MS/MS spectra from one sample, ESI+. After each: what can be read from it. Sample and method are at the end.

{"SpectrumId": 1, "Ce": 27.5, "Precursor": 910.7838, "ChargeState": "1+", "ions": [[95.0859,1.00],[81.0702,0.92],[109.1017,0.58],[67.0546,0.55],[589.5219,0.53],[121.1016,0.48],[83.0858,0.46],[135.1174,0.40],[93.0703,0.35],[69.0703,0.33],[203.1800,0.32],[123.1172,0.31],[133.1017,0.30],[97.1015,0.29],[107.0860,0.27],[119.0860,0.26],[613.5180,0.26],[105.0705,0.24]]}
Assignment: triacylglycerol; TG 55:6; C58H100O6; [M+NH4]+. RT 20.3 min.
Annotated peaks: m/z 613.5180 C40H69O4+; m/z 589.5219 C38H69O4+; m/z 203.1800 C15H23+; m/z 135.1174 C10H15+; m/z 133.1017 C10H13+; m/z 123.1172 C9H15+; m/z 121.1016 C9H13+; m/z 119.0860 C9H11+; m/z 109.1017 C8H13+; m/z 107.0860 C8H11+; m/z 105.0705 C8H9+; m/z 97.1015 C7H13+; m/z 95.0859 C7H11+; m/z 93.0703 C7H9+; m/z 83.0858 C6H11+; m/z 81.0702 C6H9+; m/z 69.0703 C5H9+; m/z 67.0546 C5H7+

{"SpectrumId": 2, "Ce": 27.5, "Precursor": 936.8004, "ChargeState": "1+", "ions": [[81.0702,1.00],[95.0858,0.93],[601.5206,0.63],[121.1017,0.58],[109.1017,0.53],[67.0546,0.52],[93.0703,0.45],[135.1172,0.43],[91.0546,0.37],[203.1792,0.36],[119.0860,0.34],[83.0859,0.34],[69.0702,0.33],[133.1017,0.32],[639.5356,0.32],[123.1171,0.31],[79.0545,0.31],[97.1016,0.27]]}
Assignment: The ion is C60H106NO6+. RT 20.4 min.
Annotated peaks: m/z 639.5356 C42H71O4+; m/z 601.5206 C39H69O4+; m/z 203.1792 C15H23+; m/z 135.1172 C10H15+; m/z 133.1017 C10H13+; m/z 123.1171 C9H15+; m/z 121.1017 C9H13+; m/z 119.0860 C9H11+; m/z 109.1017 C8H13+; m/z 97.1016 C7H13+; m/z 95.0858 C7H11+; m/z 93.0703 C7H9+; m/z 91.0546 C7H7+; m/z 83.0859 C6H11+; m/z 81.0702 C6H9+; m/z 79.0545 C6H7+; m/z 69.0702 C5H9+; m/z 67.0546 C5H7+

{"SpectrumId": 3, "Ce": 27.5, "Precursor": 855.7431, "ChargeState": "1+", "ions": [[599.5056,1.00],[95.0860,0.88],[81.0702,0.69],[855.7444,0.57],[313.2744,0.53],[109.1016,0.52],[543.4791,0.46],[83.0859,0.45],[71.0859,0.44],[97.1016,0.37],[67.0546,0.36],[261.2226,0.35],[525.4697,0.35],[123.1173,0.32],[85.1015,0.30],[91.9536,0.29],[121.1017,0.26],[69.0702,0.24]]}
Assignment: Likely formula C55H98O6 ([M+H]+, ion C55H99O6+). RT 20.4 min.
Annotated peaks: m/z 855.7444 C55H99O6+ (precursor); m/z 599.5056 C39H67O4+; m/z 543.4791 C36H63O3+; m/z 525.4697 C36H61O2+; m/z 313.2744 C19H37O3+; m/z 261.2226 C18H29O+; m/z 123.1173 C9H15+; m/z 121.1017 C9H13+; m/z 109.1016 C8H13+; m/z 97.1016 C7H13+; m/z 95.0860 C7H11+; m/z 85.1015 C6H13+; m/z 83.0859 C6H11+; m/z 81.0702 C6H9+; m/z 71.0859 C5H11+; m/z 69.0702 C5H9+; m/z 67.0546 C5H7+

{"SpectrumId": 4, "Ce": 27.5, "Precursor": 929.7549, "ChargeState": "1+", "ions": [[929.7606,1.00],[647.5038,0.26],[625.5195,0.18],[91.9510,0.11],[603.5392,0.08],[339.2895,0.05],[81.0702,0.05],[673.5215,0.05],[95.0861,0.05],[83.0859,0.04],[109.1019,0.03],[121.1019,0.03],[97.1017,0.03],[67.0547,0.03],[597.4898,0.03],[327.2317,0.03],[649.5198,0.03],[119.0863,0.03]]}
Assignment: Best ion formula, uncertain: C59H102NaO6+. RT 20.6 min.
Annotated peaks: m/z 929.7606 C59H102NaO6+ (precursor); m/z 673.5215 C43H70NaO4+; m/z 121.1019 C9H13+; m/z 119.0863 C9H11+; m/z 109.1019 C8H13+; m/z 97.1017 C7H13+; m/z 95.0861 C7H11+; m/z 83.0859 C6H11+; m/z 81.0702 C6H9+; m/z 67.0547 C5H7+

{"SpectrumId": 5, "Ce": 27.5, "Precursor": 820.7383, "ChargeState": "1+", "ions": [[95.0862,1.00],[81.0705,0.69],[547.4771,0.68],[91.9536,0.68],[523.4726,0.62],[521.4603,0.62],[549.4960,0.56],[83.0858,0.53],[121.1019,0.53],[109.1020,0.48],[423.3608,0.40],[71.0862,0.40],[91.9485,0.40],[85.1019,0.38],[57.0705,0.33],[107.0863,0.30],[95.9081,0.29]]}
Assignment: Likely formula C51H94O6 ([M+NH4]+, ion C51H98NO6+). RT 20.6 min.
Annotated peaks: m/z 547.4771 C35H63O4+; m/z 523.4726 C33H63O4+; m/z 521.4603 C33H61O4+; m/z 423.3608 C30H47O+; m/z 121.1019 C9H13+; m/z 109.1020 C8H13+; m/z 107.0863 C8H11+; m/z 95.0862 C7H11+; m/z 85.1019 C6H13+; m/z 83.0858 C6H11+; m/z 81.0705 C6H9+; m/z 71.0862 C5H11+; m/z 57.0705 C4H9+

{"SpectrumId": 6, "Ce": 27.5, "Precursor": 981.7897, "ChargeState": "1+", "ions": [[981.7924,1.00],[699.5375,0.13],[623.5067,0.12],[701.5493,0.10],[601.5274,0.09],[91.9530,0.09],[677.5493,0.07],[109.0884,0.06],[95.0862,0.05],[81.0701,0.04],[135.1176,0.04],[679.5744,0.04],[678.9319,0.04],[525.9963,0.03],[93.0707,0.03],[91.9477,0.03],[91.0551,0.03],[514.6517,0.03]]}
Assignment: Best ion formula, uncertain: C63H106NaO6+. RT 20.7 min.
Annotated peaks: m/z 981.7924 C63H106NaO6+ (precursor); m/z 135.1176 C10H15+; m/z 95.0862 C7H11+; m/z 93.0707 C7H9+; m/z 91.0551 C7H7+; m/z 81.0701 C6H9+

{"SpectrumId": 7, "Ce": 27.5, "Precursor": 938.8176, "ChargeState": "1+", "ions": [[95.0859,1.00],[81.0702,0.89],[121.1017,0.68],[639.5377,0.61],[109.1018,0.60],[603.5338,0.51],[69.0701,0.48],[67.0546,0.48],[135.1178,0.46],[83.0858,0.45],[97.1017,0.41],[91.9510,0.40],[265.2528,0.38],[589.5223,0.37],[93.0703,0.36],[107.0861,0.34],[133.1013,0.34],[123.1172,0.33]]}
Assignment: Level 3: TG 57:6 | C60H104O6 | [M+NH4]+. RT 20.7 min.
Annotated peaks: m/z 639.5377 C42H71O4+; m/z 603.5338 C39H71O4+; m/z 589.5223 C38H69O4+; m/z 265.2528 C18H33O+; m/z 135.1178 C10H15+; m/z 133.1013 C10H13+; m/z 123.1172 C9H15+; m/z 121.1017 C9H13+; m/z 109.1018 C8H13+; m/z 107.0861 C8H11+; m/z 97.1017 C7H13+; m/z 95.0859 C7H11+; m/z 93.0703 C7H9+; m/z 83.0858 C6H11+; m/z 81.0702 C6H9+; m/z 69.0701 C5H9+; m/z 67.0546 C5H7+

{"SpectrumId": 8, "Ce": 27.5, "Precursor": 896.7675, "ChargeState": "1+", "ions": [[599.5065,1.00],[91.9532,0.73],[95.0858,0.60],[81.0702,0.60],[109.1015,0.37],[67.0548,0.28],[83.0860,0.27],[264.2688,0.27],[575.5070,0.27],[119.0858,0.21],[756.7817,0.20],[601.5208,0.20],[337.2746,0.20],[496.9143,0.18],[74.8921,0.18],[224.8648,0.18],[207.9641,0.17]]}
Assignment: The ion is C57H102NO6+. Likely class: Glycerolipids. RT 20.9 min.
Annotated peaks: m/z 601.5208 C39H69O4+; m/z 599.5065 C39H67O4+; m/z 575.5070 C37H67O4+; m/z 337.2746 C21H37O3+; m/z 264.2688 C18H34N+; m/z 119.0858 C9H11+; m/z 109.1015 C8H13+; m/z 95.0858 C7H11+; m/z 83.0860 C6H11+; m/z 81.0702 C6H9+; m/z 67.0548 C5H7+

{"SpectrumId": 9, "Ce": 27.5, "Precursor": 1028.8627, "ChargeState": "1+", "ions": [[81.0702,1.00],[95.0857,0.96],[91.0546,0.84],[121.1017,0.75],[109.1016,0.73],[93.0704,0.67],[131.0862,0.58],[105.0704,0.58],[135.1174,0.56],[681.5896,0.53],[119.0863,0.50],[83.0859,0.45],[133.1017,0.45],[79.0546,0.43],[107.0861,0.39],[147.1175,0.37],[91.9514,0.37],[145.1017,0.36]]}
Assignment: Best ion formula, uncertain: C67H114NO6+. RT 20.9 min.
Annotated peaks: m/z 681.5896 C45H77O4+; m/z 147.1175 C11H15+; m/z 145.1017 C11H13+; m/z 135.1174 C10H15+; m/z 133.1017 C10H13+; m/z 131.0862 C10H11+; m/z 121.1017 C9H13+; m/z 119.0863 C9H11+; m/z 109.1016 C8H13+; m/z 107.0861 C8H11+; m/z 105.0704 C8H9+; m/z 95.0857 C7H11+; m/z 93.0704 C7H9+; m/z 91.0546 C7H7+; m/z 83.0859 C6H11+; m/z 81.0702 C6H9+; m/z 79.0546 C6H7+

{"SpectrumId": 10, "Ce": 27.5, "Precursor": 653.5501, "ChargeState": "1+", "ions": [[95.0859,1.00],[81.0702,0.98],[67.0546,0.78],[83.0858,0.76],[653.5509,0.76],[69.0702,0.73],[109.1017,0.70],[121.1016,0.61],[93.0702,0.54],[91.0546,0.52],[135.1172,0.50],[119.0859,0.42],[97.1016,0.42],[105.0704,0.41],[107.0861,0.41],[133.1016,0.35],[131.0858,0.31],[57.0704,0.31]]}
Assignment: The ion is C43H73O4+. RT 21.0 min.
Annotated peaks: m/z 653.5509 C43H73O4+ (precursor); m/z 135.1172 C10H15+; m/z 133.1016 C10H13+; m/z 131.0858 C10H11+; m/z 121.1016 C9H13+; m/z 119.0859 C9H11+; m/z 109.1017 C8H13+; m/z 107.0861 C8H11+; m/z 105.0704 C8H9+; m/z 97.1016 C7H13+; m/z 95.0859 C7H11+; m/z 93.0702 C7H9+; m/z 91.0546 C7H7+; m/z 83.0858 C6H11+; m/z 81.0702 C6H9+; m/z 69.0702 C5H9+; m/z 67.0546 C5H7+; m/z 57.0704 C4H9+

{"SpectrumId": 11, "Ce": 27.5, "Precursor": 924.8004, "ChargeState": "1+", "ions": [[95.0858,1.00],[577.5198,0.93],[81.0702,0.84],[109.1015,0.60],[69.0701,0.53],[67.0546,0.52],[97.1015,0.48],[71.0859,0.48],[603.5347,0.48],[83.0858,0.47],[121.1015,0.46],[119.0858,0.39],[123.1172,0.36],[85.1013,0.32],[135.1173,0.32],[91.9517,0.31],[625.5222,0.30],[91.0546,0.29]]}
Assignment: Best ion formula, uncertain: C59H106NO6+. RT 21.0 min.
Annotated peaks: m/z 625.5222 C41H69O4+; m/z 603.5347 C39H71O4+; m/z 577.5198 C37H69O4+; m/z 135.1173 C10H15+; m/z 123.1172 C9H15+; m/z 121.1015 C9H13+; m/z 119.0858 C9H11+; m/z 109.1015 C8H13+; m/z 97.1015 C7H13+; m/z 95.0858 C7H11+; m/z 91.0546 C7H7+; m/z 85.1013 C6H13+; m/z 83.0858 C6H11+; m/z 81.0702 C6H9+; m/z 71.0859 C5H11+; m/z 69.0701 C5H9+; m/z 67.0546 C5H7+

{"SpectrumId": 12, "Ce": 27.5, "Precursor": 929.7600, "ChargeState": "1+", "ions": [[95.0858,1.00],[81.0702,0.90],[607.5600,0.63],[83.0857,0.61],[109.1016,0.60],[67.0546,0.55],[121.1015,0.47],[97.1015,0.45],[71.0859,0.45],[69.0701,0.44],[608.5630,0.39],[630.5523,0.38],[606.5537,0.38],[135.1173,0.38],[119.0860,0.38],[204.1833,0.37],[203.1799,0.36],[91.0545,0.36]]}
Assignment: Best ion formula, uncertain: C59H102NaO6+. RT 21.0 min.
Annotated peaks: m/z 203.1799 C15H23+; m/z 135.1173 C10H15+; m/z 121.1015 C9H13+; m/z 119.0860 C9H11+; m/z 109.1016 C8H13+; m/z 97.1015 C7H13+; m/z 95.0858 C7H11+; m/z 91.0545 C7H7+; m/z 83.0857 C6H11+; m/z 81.0702 C6H9+; m/z 71.0859 C5H11+; m/z 69.0701 C5H9+; m/z 67.0546 C5H7+

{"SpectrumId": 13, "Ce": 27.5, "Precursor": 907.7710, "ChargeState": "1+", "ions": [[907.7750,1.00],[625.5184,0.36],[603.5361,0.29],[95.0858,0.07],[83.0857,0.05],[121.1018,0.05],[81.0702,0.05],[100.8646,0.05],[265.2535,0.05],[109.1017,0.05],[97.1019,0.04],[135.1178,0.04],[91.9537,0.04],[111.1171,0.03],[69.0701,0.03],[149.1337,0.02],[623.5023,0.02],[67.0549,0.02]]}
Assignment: Level 3: C57H104O6 | [M+Na]+ | TG 54:3 or isomer. RT 21.1 min.
Annotated peaks: m/z 907.7750 C57H104NaO6+ (precursor); m/z 265.2535 C18H33O+; m/z 149.1337 C11H17+; m/z 135.1178 C10H15+; m/z 121.1018 C9H13+; m/z 111.1171 C8H15+; m/z 109.1017 C8H13+; m/z 97.1019 C7H13+; m/z 95.0858 C7H11+; m/z 83.0857 C6H11+; m/z 81.0702 C6H9+; m/z 69.0701 C5H9+

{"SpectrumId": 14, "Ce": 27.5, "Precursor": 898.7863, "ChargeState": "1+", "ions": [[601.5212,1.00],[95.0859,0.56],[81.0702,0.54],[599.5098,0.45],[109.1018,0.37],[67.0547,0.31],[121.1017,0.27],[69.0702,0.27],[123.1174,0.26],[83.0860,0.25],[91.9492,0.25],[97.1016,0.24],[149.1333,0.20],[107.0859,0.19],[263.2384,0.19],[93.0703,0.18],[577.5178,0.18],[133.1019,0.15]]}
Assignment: Likely formula C57H100O6 ([M+NH4]+, ion C57H104NO6+). RT 21.1 min.
Annotated peaks: m/z 601.5212 C39H69O4+; m/z 599.5098 C39H67O4+; m/z 577.5178 C37H69O4+; m/z 263.2384 C18H31O+; m/z 149.1333 C11H17+; m/z 133.1019 C10H13+; m/z 123.1174 C9H15+; m/z 121.1017 C9H13+; m/z 109.1018 C8H13+; m/z 107.0859 C8H11+; m/z 97.1016 C7H13+; m/z 95.0859 C7H11+; m/z 93.0703 C7H9+; m/z 83.0860 C6H11+; m/z 81.0702 C6H9+; m/z 69.0702 C5H9+; m/z 67.0547 C5H7+

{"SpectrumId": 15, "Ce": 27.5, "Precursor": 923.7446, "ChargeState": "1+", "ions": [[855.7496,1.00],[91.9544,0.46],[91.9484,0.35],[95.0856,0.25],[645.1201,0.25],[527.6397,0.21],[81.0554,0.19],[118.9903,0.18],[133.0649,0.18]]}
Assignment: Best ion formula, uncertain: C57H104KO6+. RT 21.1 min.
Annotated peaks: m/z 855.7496 C55H99O6+ (loss of C2H5K); m/z 133.0649 C9H9O+; m/z 118.9903 C5H4KO+; m/z 95.0856 C7H11+

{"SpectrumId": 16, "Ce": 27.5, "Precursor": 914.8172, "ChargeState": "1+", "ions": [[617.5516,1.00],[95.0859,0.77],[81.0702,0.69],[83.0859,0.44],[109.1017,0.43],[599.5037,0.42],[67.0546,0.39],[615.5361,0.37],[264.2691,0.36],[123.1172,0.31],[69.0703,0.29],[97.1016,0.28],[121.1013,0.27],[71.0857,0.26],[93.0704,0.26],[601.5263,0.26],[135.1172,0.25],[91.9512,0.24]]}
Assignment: The ion is C58H108NO6+. RT 21.1 min.
Annotated peaks: m/z 617.5516 C40H73O4+; m/z 615.5361 C40H71O4+; m/z 599.5037 C39H67O4+; m/z 264.2691 C18H34N+; m/z 135.1172 C10H15+; m/z 123.1172 C9H15+; m/z 121.1013 C9H13+; m/z 109.1017 C8H13+; m/z 97.1016 C7H13+; m/z 95.0859 C7H11+; m/z 93.0704 C7H9+; m/z 83.0859 C6H11+; m/z 81.0702 C6H9+; m/z 71.0857 C5H11+; m/z 69.0703 C5H9+; m/z 67.0546 C5H7+

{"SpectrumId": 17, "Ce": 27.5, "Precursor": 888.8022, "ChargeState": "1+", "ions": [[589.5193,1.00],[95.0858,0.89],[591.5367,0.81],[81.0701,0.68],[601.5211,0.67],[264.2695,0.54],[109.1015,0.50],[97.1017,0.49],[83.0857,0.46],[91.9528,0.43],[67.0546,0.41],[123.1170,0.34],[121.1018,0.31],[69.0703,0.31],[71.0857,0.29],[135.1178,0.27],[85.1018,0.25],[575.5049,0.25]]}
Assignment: The ion is C56H106NO6+. RT 21.1 min.
Annotated peaks: m/z 601.5211 C39H69O4+; m/z 591.5367 C38H71O4+; m/z 589.5193 C38H69O4+; m/z 575.5049 C37H67O4+; m/z 264.2695 C18H34N+; m/z 135.1178 C10H15+; m/z 123.1170 C9H15+; m/z 121.1018 C9H13+; m/z 109.1015 C8H13+; m/z 97.1017 C7H13+; m/z 95.0858 C7H11+; m/z 85.1018 C6H13+; m/z 83.0857 C6H11+; m/z 81.0701 C6H9+; m/z 71.0857 C5H11+; m/z 69.0703 C5H9+; m/z 67.0546 C5H7+

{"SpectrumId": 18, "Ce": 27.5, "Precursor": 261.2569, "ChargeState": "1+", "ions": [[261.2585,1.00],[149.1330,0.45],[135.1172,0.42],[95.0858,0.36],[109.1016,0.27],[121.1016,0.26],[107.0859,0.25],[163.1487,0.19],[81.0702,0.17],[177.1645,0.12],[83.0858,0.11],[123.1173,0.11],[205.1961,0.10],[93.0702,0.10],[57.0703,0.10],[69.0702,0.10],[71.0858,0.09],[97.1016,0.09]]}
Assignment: The ion is C19H33+. RT 21.3 min.
Annotated peaks: m/z 261.2585 C19H33+ (precursor); m/z 205.1961 C15H25+ (loss of C4H8); m/z 177.1645 C13H21+ (loss of C6H12); m/z 163.1487 C12H19+ (loss of C7H14); m/z 149.1330 C11H17+ (loss of C8H16); m/z 135.1172 C10H15+ (loss of C9H18); m/z 123.1173 C9H15+ (loss of C10H18); m/z 121.1016 C9H13+ (loss of C10H20); m/z 109.1016 C8H13+ (loss of C11H20); m/z 107.0859 C8H11+ (loss of C11H22); m/z 97.1016 C7H13+ (loss of C12H20); m/z 95.0858 C7H11+ (loss of C12H22); m/z 93.0702 C7H9+ (loss of C12H24); m/z 83.0858 C6H11+ (loss of C13H22); m/z 81.0702 C6H9+ (loss of C13H24); m/z 71.0858 C5H11+ (loss of C14H22); m/z 69.0702 C5H9+ (loss of C14H24); m/z 57.0703 C4H9+

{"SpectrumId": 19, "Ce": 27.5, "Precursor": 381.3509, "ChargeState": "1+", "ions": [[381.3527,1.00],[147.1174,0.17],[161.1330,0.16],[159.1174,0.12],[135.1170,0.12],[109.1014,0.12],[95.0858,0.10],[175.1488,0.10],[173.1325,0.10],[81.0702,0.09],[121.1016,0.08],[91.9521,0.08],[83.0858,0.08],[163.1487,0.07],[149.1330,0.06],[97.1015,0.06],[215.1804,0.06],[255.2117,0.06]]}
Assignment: The ion is C28H45+. Likely class: Steroids and steroid derivatives. RT 21.3 min.
Ranked candidates: 24-Methylenecholesterol, C=C(CCC(C)C1CCC2C3CC=C4CC(O)CCC4(C)C3CCC12C)C(C)C as [M+H-H2O]+, p=0.07; CC(CC1=CCCCC1)C1CCC2C3CC=C4CCCCC4(C)C3CCC12C as [M+H]+, p=0.04; CC(C=CC(C)C(C)C)=C1CCC2C3CC=C4CCCCC4(C)C3CCC12C as [M+H]+, p=0.03; CCC(C)(O)CCCC(C)C1CCC2C3CC=C4CC(O)CCC4(C)C3CCC12C as [M+H-2H2O]+, p=0.03; not listed, p=0.83
Annotated peaks: m/z 381.3527 C28H45+ (precursor); m/z 255.2117 C19H27+ (loss of C9H18); m/z 215.1804 C16H23+ (loss of C12H22); m/z 175.1488 C13H19+; m/z 173.1325 C13H17+; m/z 163.1487 C12H19+; m/z 161.1330 C12H17+; m/z 159.1174 C12H15+; m/z 149.1330 C11H17+; m/z 147.1174 C11H15+; m/z 135.1170 C10H15+; m/z 121.1016 C9H13+; m/z 109.1014 C8H13+; m/z 97.1015 C7H13+; m/z 95.0858 C7H11+; m/z 83.0858 C6H11+; m/z 81.0702 C6H9+

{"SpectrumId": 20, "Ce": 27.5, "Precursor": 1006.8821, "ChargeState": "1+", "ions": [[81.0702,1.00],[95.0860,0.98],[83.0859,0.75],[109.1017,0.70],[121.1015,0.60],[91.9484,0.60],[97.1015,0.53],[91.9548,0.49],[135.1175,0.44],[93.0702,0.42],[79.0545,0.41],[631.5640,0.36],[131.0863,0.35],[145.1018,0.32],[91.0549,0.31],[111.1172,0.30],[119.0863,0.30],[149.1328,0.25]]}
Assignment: Level 3: TG 62:7 | C65H112O6 | [M+NH4]+. RT 21.3 min.
Annotated peaks: m/z 631.5640 C41H75O4+; m/z 149.1328 C11H17+; m/z 145.1018 C11H13+; m/z 135.1175 C10H15+; m/z 131.0863 C10H11+; m/z 121.1015 C9H13+; m/z 119.0863 C9H11+; m/z 111.1172 C8H15+; m/z 109.1017 C8H13+; m/z 97.1015 C7H13+; m/z 95.0860 C7H11+; m/z 93.0702 C7H9+; m/z 91.0549 C7H7+; m/z 83.0859 C6H11+; m/z 81.0702 C6H9+; m/z 79.0545 C6H7+

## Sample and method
Organism or sample type: Mus musculus
Mass spectrometer: Thermo Q Exactive Orbitrap
Medium: high-fat diet
Material: blood plasma
Treatment: vehicle
This injection: diet: HFD; chromatography: Reversed phase; Thermo Acclaim C30 (150 x 2.1mm,3um)
Title: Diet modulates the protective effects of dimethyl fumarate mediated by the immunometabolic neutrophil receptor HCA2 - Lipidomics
